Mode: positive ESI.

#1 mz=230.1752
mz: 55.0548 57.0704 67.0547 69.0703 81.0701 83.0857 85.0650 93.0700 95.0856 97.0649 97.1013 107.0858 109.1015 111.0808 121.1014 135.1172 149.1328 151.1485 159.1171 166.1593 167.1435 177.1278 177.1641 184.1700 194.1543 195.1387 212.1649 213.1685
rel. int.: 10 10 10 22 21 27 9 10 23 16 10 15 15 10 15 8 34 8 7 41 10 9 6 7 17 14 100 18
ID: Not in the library, but it fragments like Dodecanedioic acid (O=C(O)CCCCCCCCCCC(=O)O) offset by -0.9840 = +HN -O. Likely C12H23NO3, observed as [M+H]+. Probably O replaced by NH (such as acid to amide); the site is not known. The formula is firmer than the structure. Retention 3.2 min.
Annotated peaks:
212.1649 C12H22NO2+ (loss of H2O)
195.1387 C12H19O2+ (loss of H2O + NH3)
194.1543 C12H20NO+ (loss of 2 H2O)
184.1700 C11H22NO+ (loss of CH2O2)
177.1278 C12H17O+ (loss of 2 H2O + NH3)
167.1435 C11H19O+ (loss of CH5NO2)
166.1593 C11H20N+ (loss of CH2O2 + H2O)
159.1171 C12H15+ (loss of H9NO3)
149.1328 C11H17+ (loss of CH7NO3)
135.1172 C10H15+ (loss of C2H9NO3)
111.0808 C7H11O+
109.1015 C8H13+
107.0858 C8H11+
97.1013 C7H13+
97.0649 C6H9O+
95.0856 C7H11+
93.0700 C7H9+
85.0650 C5H9O+
83.0857 C6H11+
81.0701 C6H9+
69.0703 C5H9+
67.0547 C5H7+
57.0704 C4H9+
55.0548 C4H7+

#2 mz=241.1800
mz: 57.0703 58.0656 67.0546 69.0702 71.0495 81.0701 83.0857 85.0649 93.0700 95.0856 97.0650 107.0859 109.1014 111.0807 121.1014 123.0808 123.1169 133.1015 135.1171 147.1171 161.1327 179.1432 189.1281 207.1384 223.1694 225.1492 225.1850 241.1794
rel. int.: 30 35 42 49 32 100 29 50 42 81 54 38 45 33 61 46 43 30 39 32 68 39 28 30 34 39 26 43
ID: Composition C14H25O3+; not identified further. Retention 3.3 min.
Annotated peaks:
241.1794 C14H25O3+ (precursor)
225.1492 C13H21O3+ (loss of CH4)
223.1694 C14H23O2+ (loss of H2O)
207.1384 C13H19O2+ (loss of CH6O)
189.1281 C13H17O+ (loss of CH8O2)
179.1432 C12H19O+ (loss of C2H6O2)
161.1327 C12H17+ (loss of C2H8O3)
147.1171 C11H15+ (loss of C3H10O3)
135.1171 C10H15+
123.1169 C9H15+
123.0808 C8H11O+
111.0807 C7H11O+
109.1014 C8H13+
107.0859 C8H11+
97.0650 C6H9O+
95.0856 C7H11+
93.0700 C7H9+
85.0649 C5H9O+
83.0857 C6H11+
81.0701 C6H9+
71.0495 C4H7O+
69.0702 C5H9+
67.0546 C5H7+
57.0703 C4H9+

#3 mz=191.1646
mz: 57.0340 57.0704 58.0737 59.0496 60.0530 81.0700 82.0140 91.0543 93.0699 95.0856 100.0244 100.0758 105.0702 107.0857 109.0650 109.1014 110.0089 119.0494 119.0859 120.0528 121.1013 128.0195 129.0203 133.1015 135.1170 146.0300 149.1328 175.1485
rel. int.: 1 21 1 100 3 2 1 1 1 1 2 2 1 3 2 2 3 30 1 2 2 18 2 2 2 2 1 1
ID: Ion C10H23O3+, likely [M+H]+ of C10H22O3; structure open. Likely class: Organooxygen compounds. Retention 3.4 min.
Ranked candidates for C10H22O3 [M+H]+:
1-(1-butoxypropan-2-yloxy)propan-2-ol, CCCCOCC(C)OCC(C)O (24%)
2-(2-butoxypropoxy)propan-1-ol, CCCCOC(C)COC(C)CO (5%)
3-(3-butoxypropoxy)propan-1-ol, CCCCOCCCOCCCO (in silico) (3%)
none of these (68%)
Annotated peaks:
59.0496 C3H7O+
57.0704 C4H9+

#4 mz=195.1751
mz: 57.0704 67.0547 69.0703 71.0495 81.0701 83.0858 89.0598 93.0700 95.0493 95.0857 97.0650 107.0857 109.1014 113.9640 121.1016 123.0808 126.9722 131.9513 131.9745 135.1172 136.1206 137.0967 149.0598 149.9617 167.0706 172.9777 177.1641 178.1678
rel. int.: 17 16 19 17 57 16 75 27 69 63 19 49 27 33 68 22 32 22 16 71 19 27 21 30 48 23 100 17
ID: Composition C13H23O+; not identified further. Retention 2.8 min.
Annotated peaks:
177.1641 C13H21+ (loss of H2O)
137.0967 C9H13O+ (loss of C4H10)
135.1172 C10H15+ (loss of C3H8O)
123.0808 C8H11O+ (loss of C5H12)
109.1014 C8H13+ (loss of C5H10O)
107.0857 C8H11+ (loss of C5H12O)
97.0650 C6H9O+ (loss of C7H14)
95.0857 C7H11+
95.0493 C6H7O+
93.0700 C7H9+
83.0858 C6H11+
81.0701 C6H9+
71.0495 C4H7O+
69.0703 C5H9+
67.0547 C5H7+
57.0704 C4H9+

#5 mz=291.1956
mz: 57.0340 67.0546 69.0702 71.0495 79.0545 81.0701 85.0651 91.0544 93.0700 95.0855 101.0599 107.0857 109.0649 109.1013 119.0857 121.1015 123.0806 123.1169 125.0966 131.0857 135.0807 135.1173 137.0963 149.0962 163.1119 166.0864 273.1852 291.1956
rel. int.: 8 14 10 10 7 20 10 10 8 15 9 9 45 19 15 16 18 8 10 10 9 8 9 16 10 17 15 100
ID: Composition C18H27O3+; not identified further. Retention 3.0 min.
Annotated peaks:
291.1956 C18H27O3+ (precursor)
273.1852 C18H25O2+ (loss of H2O)
163.1119 C11H15O+
149.0962 C10H13O+
137.0963 C9H13O+
135.1173 C10H15+
135.0807 C9H11O+
131.0857 C10H11+
125.0966 C8H13O+
123.1169 C9H15+
123.0806 C8H11O+
119.0857 C9H11+
109.1013 C8H13+
109.0649 C7H9O+
107.0857 C8H11+
101.0599 C5H9O2+
95.0855 C7H11+
93.0700 C7H9+
91.0544 C7H7+
85.0651 C5H9O+
81.0701 C6H9+
79.0545 C6H7+
71.0495 C4H7O+
69.0702 C5H9+
67.0546 C5H7+
57.0340 C3H5O+

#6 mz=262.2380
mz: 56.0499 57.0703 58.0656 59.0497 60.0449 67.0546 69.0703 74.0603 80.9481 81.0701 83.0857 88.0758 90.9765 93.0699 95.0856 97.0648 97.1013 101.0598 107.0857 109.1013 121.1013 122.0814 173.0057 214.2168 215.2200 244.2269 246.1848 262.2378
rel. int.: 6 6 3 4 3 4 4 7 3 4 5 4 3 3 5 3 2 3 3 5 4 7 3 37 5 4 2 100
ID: Composition C14H32NO3+; not identified further. Retention 3.3 min.
Annotated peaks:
262.2378 C14H32NO3+ (precursor)
244.2269 C14H30NO2+ (loss of H2O)
214.2168 C13H28NO+ (loss of CH4O2)
122.0814 C4H12NO3+
109.1013 C8H13+
107.0857 C8H11+
101.0598 C5H9O2+
97.1013 C7H13+
97.0648 C6H9O+
95.0856 C7H11+
93.0699 C7H9+
88.0758 C4H10NO+
83.0857 C6H11+
81.0701 C6H9+
74.0603 C3H8NO+
69.0703 C5H9+
67.0546 C5H7+
60.0449 C2H6NO+
59.0497 C3H7O+
58.0656 C3H8N+
57.0703 C4H9+
56.0499 C3H6N+

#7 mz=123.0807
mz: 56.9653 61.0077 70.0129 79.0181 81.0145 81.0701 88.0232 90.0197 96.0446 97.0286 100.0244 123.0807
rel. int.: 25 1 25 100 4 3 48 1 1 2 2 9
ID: Ion C8H11O+, likely [M+H]+ of C8H10O; structure open. Retention 3.0 min.
Annotated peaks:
123.0807 C8H11O+ (precursor)
79.0181 C5H3O+ (loss of C3H8)

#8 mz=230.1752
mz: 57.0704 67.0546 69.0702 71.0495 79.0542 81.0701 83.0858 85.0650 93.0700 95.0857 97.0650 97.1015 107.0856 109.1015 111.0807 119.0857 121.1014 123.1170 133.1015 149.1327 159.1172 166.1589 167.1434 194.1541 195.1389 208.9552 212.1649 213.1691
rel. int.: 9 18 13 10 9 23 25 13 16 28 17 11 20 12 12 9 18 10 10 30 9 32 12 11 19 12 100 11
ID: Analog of Dodecanedioic acid (O=C(O)CCCCCCCCCCC(=O)O); mass difference -0.9840, +HN -O. That gives C12H23NO3 ([M+H]+). Treat the relationship as a lead only. Retention 2.8 min.
Annotated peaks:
212.1649 C12H22NO2+ (loss of H2O)
195.1389 C12H19O2+ (loss of H2O + NH3)
194.1541 C12H20NO+ (loss of 2 H2O)
167.1434 C11H19O+ (loss of CH5NO2)
166.1589 C11H20N+ (loss of CH2O2 + H2O)
159.1172 C12H15+ (loss of H9NO3)
149.1327 C11H17+ (loss of CH7NO3)
133.1015 C10H13+ (loss of C2H11NO3)
123.1170 C9H15+
111.0807 C7H11O+
109.1015 C8H13+
107.0856 C8H11+
97.1015 C7H13+
97.0650 C6H9O+
95.0857 C7H11+
93.0700 C7H9+
85.0650 C5H9O+
83.0858 C6H11+
81.0701 C6H9+
79.0542 C6H7+
71.0495 C4H7O+
69.0702 C5H9+
67.0546 C5H7+
57.0704 C4H9+

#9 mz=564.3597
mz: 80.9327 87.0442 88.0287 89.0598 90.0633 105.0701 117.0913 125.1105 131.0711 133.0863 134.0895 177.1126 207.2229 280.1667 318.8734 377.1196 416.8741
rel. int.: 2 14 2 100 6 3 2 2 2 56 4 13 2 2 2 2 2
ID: Formula C24H50O13, ion [M+NH4]+. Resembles dodecaethylene glycol (OCCOCCOCCOCCOCCOCCOCCOCCOCCOCCOCCOCCO) but not peak for peak; possibly an isomer. Belongs to Organic oxygen compounds > Organooxygen compounds. Retention 2.7 min.
Annotated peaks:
177.1126 C8H17O4+
133.0863 C6H13O3+
131.0711 C6H11O3+
117.0913 C6H13O2+
89.0598 C4H9O2+
87.0442 C4H7O2+

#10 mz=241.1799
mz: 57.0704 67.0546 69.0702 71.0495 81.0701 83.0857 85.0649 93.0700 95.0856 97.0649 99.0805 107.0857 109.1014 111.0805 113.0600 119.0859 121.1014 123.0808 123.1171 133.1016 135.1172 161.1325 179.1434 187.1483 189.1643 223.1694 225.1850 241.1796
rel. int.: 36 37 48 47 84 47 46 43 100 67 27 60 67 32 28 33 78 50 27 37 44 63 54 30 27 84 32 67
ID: Composition C14H25O3+; not identified further. Retention 3.4 min.
Annotated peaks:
241.1796 C14H25O3+ (precursor)
223.1694 C14H23O2+ (loss of H2O)
187.1483 C14H19+ (loss of 3 H2O)
179.1434 C12H19O+ (loss of C2H6O2)
161.1325 C12H17+ (loss of C2H8O3)
135.1172 C10H15+
123.1171 C9H15+
123.0808 C8H11O+
119.0859 C9H11+
113.0600 C6H9O2+
111.0805 C7H11O+
109.1014 C8H13+
107.0857 C8H11+
99.0805 C6H11O+
97.0649 C6H9O+
95.0856 C7H11+
93.0700 C7H9+
85.0649 C5H9O+
83.0857 C6H11+
81.0701 C6H9+
71.0495 C4H7O+
69.0702 C5H9+
67.0546 C5H7+
57.0704 C4H9+

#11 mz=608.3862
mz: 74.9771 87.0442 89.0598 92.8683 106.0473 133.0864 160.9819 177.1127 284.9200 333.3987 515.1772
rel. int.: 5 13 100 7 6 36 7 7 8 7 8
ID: C26H54O14, seen as [M+NH4]+; assigned to HO-PEG13-OH, OCCOCCOCCOCCOCCOCCOCCOCCOCCOCCOCCOCCOCCO. Likely class: Organooxygen compounds. Retention 2.4 min.
Ranked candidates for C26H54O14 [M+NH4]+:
HO-PEG13-OH, OCCOCCOCCOCCOCCOCCOCCOCCOCCOCCOCCOCCOCCO (94%)
none of these (6%)
Annotated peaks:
177.1127 C8H17O4+
133.0864 C6H13O3+
89.0598 C4H9O2+
87.0442 C4H7O2+

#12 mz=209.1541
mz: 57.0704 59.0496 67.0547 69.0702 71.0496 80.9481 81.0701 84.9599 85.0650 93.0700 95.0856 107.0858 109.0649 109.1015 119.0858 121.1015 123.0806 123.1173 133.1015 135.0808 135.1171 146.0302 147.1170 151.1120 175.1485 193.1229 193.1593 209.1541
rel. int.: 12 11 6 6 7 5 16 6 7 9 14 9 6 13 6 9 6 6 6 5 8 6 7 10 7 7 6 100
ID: Composition C13H21O2+; not identified further. Retention 3.5 min.
Annotated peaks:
209.1541 C13H21O2+ (precursor)
193.1229 C12H17O2+ (loss of CH4)
151.1120 C10H15O+ (loss of C3H6O)
147.1170 C11H15+ (loss of C2H6O2)
135.1171 C10H15+ (loss of C3H6O2)
135.0808 C9H11O+ (loss of C4H10O)
133.1015 C10H13+ (loss of C3H8O2)
123.1173 C9H15+ (loss of C4H6O2)
123.0806 C8H11O+ (loss of C5H10O)
119.0858 C9H11+ (loss of C4H10O2)
109.1015 C8H13+
109.0649 C7H9O+
107.0858 C8H11+
95.0856 C7H11+
93.0700 C7H9+
85.0650 C5H9O+
81.0701 C6H9+
71.0496 C4H7O+
69.0702 C5H9+
67.0547 C5H7+
59.0496 C3H7O+
57.0704 C4H9+

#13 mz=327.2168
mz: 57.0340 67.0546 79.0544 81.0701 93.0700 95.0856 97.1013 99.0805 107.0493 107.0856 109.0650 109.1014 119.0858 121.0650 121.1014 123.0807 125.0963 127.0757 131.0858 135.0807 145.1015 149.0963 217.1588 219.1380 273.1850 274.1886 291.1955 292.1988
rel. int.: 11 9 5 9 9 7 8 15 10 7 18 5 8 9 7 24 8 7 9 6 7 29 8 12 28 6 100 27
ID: Ion C18H31O5+, likely [M+H]+ of C18H30O5; structure open. Retention 3.3 min.
Annotated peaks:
291.1955 C18H27O3+ (loss of 2 H2O)
273.1850 C18H25O2+ (loss of 3 H2O)
217.1588 C15H21O+
149.0963 C10H13O+
145.1015 C11H13+
135.0807 C9H11O+
131.0858 C10H11+
127.0757 C7H11O2+
125.0963 C8H13O+
123.0807 C8H11O+
121.0650 C8H9O+
119.0858 C9H11+
109.1014 C8H13+
109.0650 C7H9O+
107.0856 C8H11+
107.0493 C7H7O+
99.0805 C6H11O+
97.1013 C7H13+
95.0856 C7H11+
93.0700 C7H9+
81.0701 C6H9+
79.0544 C6H7+
67.0546 C5H7+
57.0340 C3H5O+

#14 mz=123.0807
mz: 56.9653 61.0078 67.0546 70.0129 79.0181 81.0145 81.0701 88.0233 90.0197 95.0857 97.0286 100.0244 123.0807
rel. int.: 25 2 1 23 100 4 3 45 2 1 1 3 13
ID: Ion C8H11O+, likely [M+H]+ of C8H10O; structure open. Retention 3.5 min.
Annotated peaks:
123.0807 C8H11O+ (precursor)
79.0181 C5H3O+ (loss of C3H8)

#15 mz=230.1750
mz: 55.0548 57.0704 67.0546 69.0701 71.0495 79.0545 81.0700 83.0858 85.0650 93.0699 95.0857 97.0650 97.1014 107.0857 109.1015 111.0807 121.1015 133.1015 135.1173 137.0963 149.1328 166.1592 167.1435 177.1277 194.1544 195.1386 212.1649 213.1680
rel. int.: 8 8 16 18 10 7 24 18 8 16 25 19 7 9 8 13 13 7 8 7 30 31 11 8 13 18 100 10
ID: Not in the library, but it fragments like Dodecanedioic acid (O=C(O)CCCCCCCCCCC(=O)O) offset by -0.9840 = +HN -O. That gives C12H23NO3 ([M+H]+). The formula is firmer than the structure. Retention 3.0 min.
Annotated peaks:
212.1649 C12H22NO2+ (loss of H2O)
195.1386 C12H19O2+ (loss of H2O + NH3)
194.1544 C12H20NO+ (loss of 2 H2O)
177.1277 C12H17O+ (loss of 2 H2O + NH3)
167.1435 C11H19O+ (loss of CH5NO2)
166.1592 C11H20N+ (loss of CH2O2 + H2O)
149.1328 C11H17+ (loss of CH7NO3)
135.1173 C10H15+ (loss of C2H9NO3)
133.1015 C10H13+ (loss of C2H11NO3)
111.0807 C7H11O+
109.1015 C8H13+
107.0857 C8H11+
97.1014 C7H13+
97.0650 C6H9O+
95.0857 C7H11+
93.0699 C7H9+
85.0650 C5H9O+
83.0858 C6H11+
81.0700 C6H9+
79.0545 C6H7+
71.0495 C4H7O+
69.0701 C5H9+
67.0546 C5H7+
57.0704 C4H9+
55.0548 C4H7+

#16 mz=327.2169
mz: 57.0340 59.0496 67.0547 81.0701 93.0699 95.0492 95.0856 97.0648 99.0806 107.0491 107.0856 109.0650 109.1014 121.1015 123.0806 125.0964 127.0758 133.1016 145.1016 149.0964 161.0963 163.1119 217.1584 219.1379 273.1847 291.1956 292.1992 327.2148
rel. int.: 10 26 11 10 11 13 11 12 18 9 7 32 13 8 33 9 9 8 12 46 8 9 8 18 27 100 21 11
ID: Composition C18H31O5+; not identified further. Retention 2.9 min.
Annotated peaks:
327.2148 C18H31O5+ (precursor)
291.1956 C18H27O3+ (loss of 2 H2O)
273.1847 C18H25O2+ (loss of 3 H2O)
217.1584 C15H21O+
163.1119 C11H15O+
161.0963 C11H13O+
149.0964 C10H13O+
145.1016 C11H13+
133.1016 C10H13+
127.0758 C7H11O2+
125.0964 C8H13O+
123.0806 C8H11O+
109.1014 C8H13+
109.0650 C7H9O+
107.0856 C8H11+
107.0491 C7H7O+
99.0806 C6H11O+
97.0648 C6H9O+
95.0856 C7H11+
95.0492 C6H7O+
93.0699 C7H9+
81.0701 C6H9+
67.0547 C5H7+
59.0496 C3H7O+
57.0340 C3H5O+

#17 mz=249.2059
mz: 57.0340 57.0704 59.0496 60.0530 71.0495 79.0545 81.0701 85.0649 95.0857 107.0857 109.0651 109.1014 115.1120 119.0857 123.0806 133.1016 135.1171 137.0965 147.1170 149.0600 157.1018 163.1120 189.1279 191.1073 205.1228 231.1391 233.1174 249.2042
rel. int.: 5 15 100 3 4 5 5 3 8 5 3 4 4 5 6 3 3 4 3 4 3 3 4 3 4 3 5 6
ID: Ion C13H29O4+, likely [M+H]+ of C13H28O4; structure open. Likely class: Organooxygen compounds. Retention 3.2 min.
Ranked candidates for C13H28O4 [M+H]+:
Tripropylene glycol butyl ether, CCCCOC(CC)OC(C)COC(O)CC (7%)
3-[3-(3-butoxypropoxy)propoxy]propan-1-ol, CCCCOCCCOCCCOCCCO (4%)
none of these (89%)
Annotated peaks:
249.2042 C13H29O4+ (precursor)
123.0806 C8H11O+
119.0857 C9H11+
115.1120 C7H15O+
107.0857 C8H11+
95.0857 C7H11+
81.0701 C6H9+
79.0545 C6H7+
59.0496 C3H7O+
57.0704 C4H9+
57.0340 C3H5O+

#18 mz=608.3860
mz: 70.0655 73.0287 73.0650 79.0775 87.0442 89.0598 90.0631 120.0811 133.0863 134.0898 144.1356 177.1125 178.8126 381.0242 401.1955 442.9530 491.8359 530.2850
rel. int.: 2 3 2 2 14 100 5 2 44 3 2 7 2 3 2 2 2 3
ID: Formula C26H54O14, ion [M+NH4]+. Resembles HO-PEG13-OH (OCCOCCOCCOCCOCCOCCOCCOCCOCCOCCOCCOCCOCCO) but not peak for peak; possibly an isomer. Retention 2.6 min.
Annotated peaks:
177.1125 C8H17O4+
133.0863 C6H13O3+
89.0598 C4H9O2+
87.0442 C4H7O2+
73.0650 C4H9O+

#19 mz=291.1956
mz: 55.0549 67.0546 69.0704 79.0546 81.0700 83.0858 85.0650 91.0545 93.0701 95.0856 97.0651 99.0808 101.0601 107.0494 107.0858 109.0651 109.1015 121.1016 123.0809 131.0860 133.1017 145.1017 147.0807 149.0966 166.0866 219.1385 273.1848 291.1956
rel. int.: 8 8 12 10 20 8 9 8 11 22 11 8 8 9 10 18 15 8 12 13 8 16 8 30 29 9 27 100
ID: Composition C18H27O3+; not identified further. Retention 3.2 min.
Annotated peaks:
291.1956 C18H27O3+ (precursor)
273.1848 C18H25O2+ (loss of H2O)
219.1385 C14H19O2+ (loss of C4H8O)
149.0966 C10H13O+
147.0807 C10H11O+
145.1017 C11H13+
133.1017 C10H13+
131.0860 C10H11+
123.0809 C8H11O+
109.1015 C8H13+
109.0651 C7H9O+
107.0858 C8H11+
107.0494 C7H7O+
101.0601 C5H9O2+
99.0808 C6H11O+
97.0651 C6H9O+
95.0856 C7H11+
93.0701 C7H9+
91.0545 C7H7+
85.0650 C5H9O+
83.0858 C6H11+
81.0700 C6H9+
79.0546 C6H7+
69.0704 C5H9+
67.0546 C5H7+
55.0549 C4H7+

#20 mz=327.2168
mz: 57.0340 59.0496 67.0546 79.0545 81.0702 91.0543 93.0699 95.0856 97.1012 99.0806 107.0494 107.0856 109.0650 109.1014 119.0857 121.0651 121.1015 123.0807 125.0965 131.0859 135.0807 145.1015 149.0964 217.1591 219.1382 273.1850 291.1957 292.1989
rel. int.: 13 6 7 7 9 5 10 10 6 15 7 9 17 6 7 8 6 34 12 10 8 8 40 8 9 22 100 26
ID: Ion C18H31O5+, likely [M+H]+ of C18H30O5; structure open. Retention 3.1 min.
Annotated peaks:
291.1957 C18H27O3+ (loss of 2 H2O)
273.1850 C18H25O2+ (loss of 3 H2O)
217.1591 C15H21O+
149.0964 C10H13O+
145.1015 C11H13+
135.0807 C9H11O+
131.0859 C10H11+
125.0965 C8H13O+
123.0807 C8H11O+
121.0651 C8H9O+
119.0857 C9H11+
109.1014 C8H13+
109.0650 C7H9O+
107.0856 C8H11+
107.0494 C7H7O+
99.0806 C6H11O+
97.1012 C7H13+
95.0856 C7H11+
93.0699 C7H9+
91.0543 C7H7+
81.0702 C6H9+
79.0545 C6H7+
67.0546 C5H7+
59.0496 C3H7O+
57.0340 C3H5O+

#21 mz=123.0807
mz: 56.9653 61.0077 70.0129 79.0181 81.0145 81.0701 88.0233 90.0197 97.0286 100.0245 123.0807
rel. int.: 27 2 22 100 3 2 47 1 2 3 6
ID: Ion C8H11O+, likely [M+H]+ of C8H10O; structure open. Retention 2.8 min.
Annotated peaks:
123.0807 C8H11O+ (precursor)
79.0181 C5H3O+ (loss of C3H8)

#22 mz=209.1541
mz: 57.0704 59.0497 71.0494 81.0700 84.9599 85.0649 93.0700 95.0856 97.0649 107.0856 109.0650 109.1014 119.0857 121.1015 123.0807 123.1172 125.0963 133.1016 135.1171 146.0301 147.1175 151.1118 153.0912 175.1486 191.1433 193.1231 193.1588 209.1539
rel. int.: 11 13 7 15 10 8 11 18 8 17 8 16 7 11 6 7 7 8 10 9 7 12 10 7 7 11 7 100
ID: Composition C13H21O2+; not identified further. Retention 3.3 min.
Annotated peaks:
209.1539 C13H21O2+ (precursor)
193.1231 C12H17O2+ (loss of CH4)
191.1433 C13H19O+ (loss of H2O)
153.0912 C9H13O2+ (loss of C4H8)
151.1118 C10H15O+ (loss of C3H6O)
147.1175 C11H15+ (loss of C2H6O2)
135.1171 C10H15+ (loss of C3H6O2)
133.1016 C10H13+ (loss of C3H8O2)
125.0963 C8H13O+ (loss of C5H8O)
123.1172 C9H15+ (loss of C4H6O2)
123.0807 C8H11O+ (loss of C5H10O)
119.0857 C9H11+ (loss of C4H10O2)
109.1014 C8H13+
109.0650 C7H9O+
107.0856 C8H11+
97.0649 C6H9O+
95.0856 C7H11+
93.0700 C7H9+
85.0649 C5H9O+
81.0700 C6H9+
71.0494 C4H7O+
59.0497 C3H7O+
57.0704 C4H9+

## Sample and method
MS platform: Q Exactive
Run type: blank
Data set: Mono-Colonized GF Reporter Mice
